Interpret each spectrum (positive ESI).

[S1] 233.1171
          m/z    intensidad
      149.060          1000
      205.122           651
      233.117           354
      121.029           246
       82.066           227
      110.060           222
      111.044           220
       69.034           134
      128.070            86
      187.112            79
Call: The ion is C14H17O3+. (p = 1.00). It comes off at 1.9 min.
Chance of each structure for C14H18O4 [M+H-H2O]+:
5-(4-ethoxyphenyl)-3-methyl-5-oxopentanoic acid, CCOc1ccc(C(=O)CC(C)CC(=O)O)cc1 (15%)
6-(4-ethoxyphenyl)-6-oxohexanoic acid, CCOc1ccc(C(=O)CCCCC(=O)O)cc1 (6%)
5-(3-ethoxyphenyl)-3-methyl-5-oxopentanoic acid, CCOc1cccc(C(=O)CC(C)CC(=O)O)c1 (3%)
not listed (76%)
Peak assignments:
233.117 C14H17O3+ precursor
205.122 C13H17O2+
187.112 C13H15O+
149.060 C9H9O2+
121.029 C7H5O2+
111.044 C6H7O2+
69.034 C4H5O+

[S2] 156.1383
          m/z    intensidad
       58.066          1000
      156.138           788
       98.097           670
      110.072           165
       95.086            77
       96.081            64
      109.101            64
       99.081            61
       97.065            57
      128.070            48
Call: The ion is C9H18NO+. (p = 1.00). It comes off at 2.0 min.
Chance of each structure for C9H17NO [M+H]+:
Triacetonamine, CC1(C)CC(=O)CC(C)(C)N1 (38%)
not listed (62%)
Peak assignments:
156.138 C9H18NO+ precursor
109.101 C8H13+
99.081 C6H11O+
98.097 C6H12N+
97.065 C6H9O+
96.081 C6H10N+
95.086 C7H11+
58.066 C3H8N+

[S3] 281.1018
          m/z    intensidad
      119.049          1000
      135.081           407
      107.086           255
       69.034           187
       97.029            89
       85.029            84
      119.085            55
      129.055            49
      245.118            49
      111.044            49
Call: The ion is C14H17O6+. (p = 0.99). It comes off at 2.0 min.
Peak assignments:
135.081 C9H11O+
129.055 C6H9O3+
119.085 C9H11+
119.049 C8H7O+
111.044 C6H7O2+
107.086 C8H11+
97.029 C5H5O2+
85.029 C4H5O2+
69.034 C4H5O+

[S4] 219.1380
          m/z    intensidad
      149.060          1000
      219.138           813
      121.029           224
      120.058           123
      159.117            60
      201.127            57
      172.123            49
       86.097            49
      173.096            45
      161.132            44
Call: The ion is C14H19O2+. (p = 1.00). It comes off at 2.0 min.
Peak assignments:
219.138 C14H19O2+ precursor
201.127 C14H17O+
173.096 C12H13O+
161.132 C12H17+
159.117 C12H15+
149.060 C9H9O2+
121.029 C7H5O2+
120.058 C8H8O+•

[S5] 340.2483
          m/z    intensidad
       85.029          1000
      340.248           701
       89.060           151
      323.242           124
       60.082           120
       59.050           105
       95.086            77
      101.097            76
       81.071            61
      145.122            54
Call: CAR 12:2, C19H33NO4, [M+H]+; acylcarnitine by its class-specific fragments. It comes off at 2.0 min.
Peak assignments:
340.248 C19H34NO4+ precursor
145.122 C8H17O2+
101.097 C6H13O+
95.086 C7H11+
85.029 C4H5O2+
81.071 C6H9+
60.082 C3H10N+
59.050 C3H7O+

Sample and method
Organism: Homo sapiens
Instrument: Q-Exactive MS
Study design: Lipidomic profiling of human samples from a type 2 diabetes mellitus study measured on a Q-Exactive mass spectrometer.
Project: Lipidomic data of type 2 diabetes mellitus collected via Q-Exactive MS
